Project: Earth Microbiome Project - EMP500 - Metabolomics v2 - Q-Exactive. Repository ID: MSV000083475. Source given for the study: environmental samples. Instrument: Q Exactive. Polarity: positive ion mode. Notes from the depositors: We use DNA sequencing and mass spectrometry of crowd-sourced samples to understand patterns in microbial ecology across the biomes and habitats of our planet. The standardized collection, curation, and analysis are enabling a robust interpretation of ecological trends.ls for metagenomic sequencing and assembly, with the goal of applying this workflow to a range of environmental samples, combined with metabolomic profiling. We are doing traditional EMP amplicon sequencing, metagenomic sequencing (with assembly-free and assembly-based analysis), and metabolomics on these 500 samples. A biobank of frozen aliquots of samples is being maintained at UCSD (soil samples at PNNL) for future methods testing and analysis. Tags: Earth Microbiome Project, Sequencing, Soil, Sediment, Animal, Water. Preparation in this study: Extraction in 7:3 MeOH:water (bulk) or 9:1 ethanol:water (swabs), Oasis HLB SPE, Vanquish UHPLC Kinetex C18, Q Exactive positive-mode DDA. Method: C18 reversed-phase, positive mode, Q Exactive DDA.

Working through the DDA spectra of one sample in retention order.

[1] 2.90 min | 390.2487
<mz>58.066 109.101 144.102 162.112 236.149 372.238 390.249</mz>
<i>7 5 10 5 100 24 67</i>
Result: Best ion formula, uncertain: C19H36NO7+. Another ion of the same compound would help confirm this.
Peak assignments: 58.066 C3H8N+; 109.101 C8H13+; 144.102 C7H14NO2+; 162.112 C7H16NO3+; 236.149 C10H22NO5+; 372.238 C19H34NO6+; 390.249 precursor

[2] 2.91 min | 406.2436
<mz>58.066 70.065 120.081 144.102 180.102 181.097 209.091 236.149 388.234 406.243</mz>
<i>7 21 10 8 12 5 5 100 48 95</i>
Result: Likely formula C19H35NO8 ([M+H]+, ion C19H36NO8+).
Peak assignments: 58.066 C3H8N+; 70.065 C4H8N+; 120.081 C8H10N+; 144.102 C7H14NO2+; 180.102 C10H14NO2+; 236.149 C10H22NO5+; 388.234 C19H34NO7+; 406.243 precursor

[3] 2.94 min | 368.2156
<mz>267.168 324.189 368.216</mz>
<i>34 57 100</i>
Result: Likely formula C16H31N3O5 ([M+Na]+, ion C16H31N3NaO5+).
Peak assignments: 267.168 C12H24N2NaO3+; 324.189 C14H27N3NaO4+; 368.216 precursor

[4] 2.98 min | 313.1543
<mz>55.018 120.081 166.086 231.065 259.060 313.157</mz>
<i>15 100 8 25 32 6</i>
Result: [M+H]+ of C18H20N2O3: Phe-Phe, NC(Cc1ccccc1)C(=O)NC(Cc1ccccc1)C(=O)O, or an isomer much like it. Class: Carboxylic acids and derivatives.
Peak assignments: 55.018 C3H3O+; 120.081 C8H10N+; 166.086 C9H12NO2+; 313.157 precursor
Possible structures for C18H20N2O3 [M+H]+ (probability): 0.92 Phe-Phe, NC(Cc1ccccc1)C(=O)NC(Cc1ccccc1)C(=O)O; 0.08 none of these

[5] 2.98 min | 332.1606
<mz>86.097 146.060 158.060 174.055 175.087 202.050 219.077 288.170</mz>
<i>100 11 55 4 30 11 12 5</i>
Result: The ion is C17H22N3O4+.
Peak assignments: 86.097 C5H12N+; 146.060 C9H8NO+; 158.060 C10H8NO+; 174.055 C10H8NO2+; 175.087 C10H11N2O+; 202.050 C11H8NO3+; 219.077 C11H11N2O3+; 288.170 C16H22N3O2+

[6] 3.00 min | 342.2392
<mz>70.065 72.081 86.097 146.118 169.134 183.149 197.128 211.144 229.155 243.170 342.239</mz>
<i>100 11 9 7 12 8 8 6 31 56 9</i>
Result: Likely formula C17H31N3O4 ([M+H]+, ion C17H32N3O4+).
Peak assignments: 70.065 C4H8N+; 72.081 C4H10N+; 86.097 C5H12N+; 146.118 C7H16NO2+; 169.134 C9H17N2O+; 183.149 C10H19N2O+; 197.128 C10H17N2O2+; 211.144 C11H19N2O2+; 229.155 C11H21N2O3+; 243.170 C12H23N2O3+; 342.239 precursor

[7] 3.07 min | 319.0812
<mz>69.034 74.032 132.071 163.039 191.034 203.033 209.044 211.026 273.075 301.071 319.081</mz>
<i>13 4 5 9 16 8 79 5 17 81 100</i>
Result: Likely formula C16H14O7 ([M+H]+, ion C16H15O7+).
Peak assignments: 69.034 C4H5O+; 163.039 C9H7O3+; 191.034 C10H7O4+; 203.033 C11H7O4+; 209.044 C10H9O5+; 273.075 C15H13O5+; 301.071 C16H13O6+; 319.081 precursor

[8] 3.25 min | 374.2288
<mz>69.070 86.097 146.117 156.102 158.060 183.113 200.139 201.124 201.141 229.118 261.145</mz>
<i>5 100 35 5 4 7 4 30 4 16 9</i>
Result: Level 3: related to the [M+H]+ ion of H-Leu-Ile-OH, CCC(C)C(NC(=O)C(N)CC(C)C)C(=O)O, with +C5H7NO3 (+129.0426 Da). So [M+H]+ of C17H31N3O6. The formula is firmer than the structure.
Peak assignments: 69.070 C5H9+; 86.097 C5H12N+; 146.117 C7H16NO2+; 201.124 C9H17N2O3+; 261.145 C11H21N2O5+

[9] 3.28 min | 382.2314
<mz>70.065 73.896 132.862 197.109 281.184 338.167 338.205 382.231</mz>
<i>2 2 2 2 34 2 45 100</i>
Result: The ion is C17H33N3NaO5+.
Peak assignments: 70.065 C4H8N+; 281.184 C13H26N2NaO3+; 338.205 C15H29N3NaO4+; 382.231 precursor
Possible structures for C17H33N3O5 [M+Na]+ (probability): 0.08 CCC(C)C(NC(=O)C(N)C(C)O)C(=O)NC(C(=O)OC)C(C)CC (in silico); 0.03 CCC(C)C(NC(=O)C(N)C(C)O)C(=O)NC(CC(C)C)C(=O)OC (in silico); 0.03 CCC(C)C(NC(=O)C(CC(C)C)NC(=O)C(N)C(C)O)C(=O)OC (in silico); 0.86 none of these

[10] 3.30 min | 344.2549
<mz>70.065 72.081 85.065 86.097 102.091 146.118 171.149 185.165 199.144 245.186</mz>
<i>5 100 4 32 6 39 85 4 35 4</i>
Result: Likely formula C17H33N3O4 ([M+H]+, ion C17H34N3O4+).
Peak assignments: 70.065 C4H8N+; 72.081 C4H10N+; 85.065 C5H9O+; 86.097 C5H12N+; 102.091 C5H12NO+; 146.118 C7H16NO2+; 171.149 C9H19N2O+; 185.165 C10H21N2O+; 199.144 C10H19N2O2+; 245.186 C12H25N2O3+
Possible structures for C17H33N3O4 [M+H]+ (probability): 0.10 CCC(C)C(NC(=O)C(NC(=O)C(N)C(C)C)C(C)C)C(=O)OC (in silico); 0.90 none of these

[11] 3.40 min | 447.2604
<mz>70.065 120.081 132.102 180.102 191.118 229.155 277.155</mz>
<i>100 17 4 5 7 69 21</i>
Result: Likely formula C23H34N4O5 ([M+H]+, ion C23H35N4O5+).
Peak assignments: 70.065 C4H8N+; 120.081 C8H10N+; 132.102 C6H14NO2+; 180.102 C10H14NO2+; 191.118 C11H15N2O+; 229.155 C11H21N2O3+; 277.155 C15H21N2O3+

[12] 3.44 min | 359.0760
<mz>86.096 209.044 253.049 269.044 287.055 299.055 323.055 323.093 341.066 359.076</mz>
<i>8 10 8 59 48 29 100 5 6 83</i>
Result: Likely formula C18H14O8 ([M+H]+, ion C18H15O8+).
Peak assignments: 209.044 C10H9O5+; 253.049 C15H9O4+; 269.044 C15H9O5+; 287.055 C15H11O6+; 299.055 C16H11O6+; 323.055 C18H11O6+; 341.066 C18H13O7+; 359.076 precursor
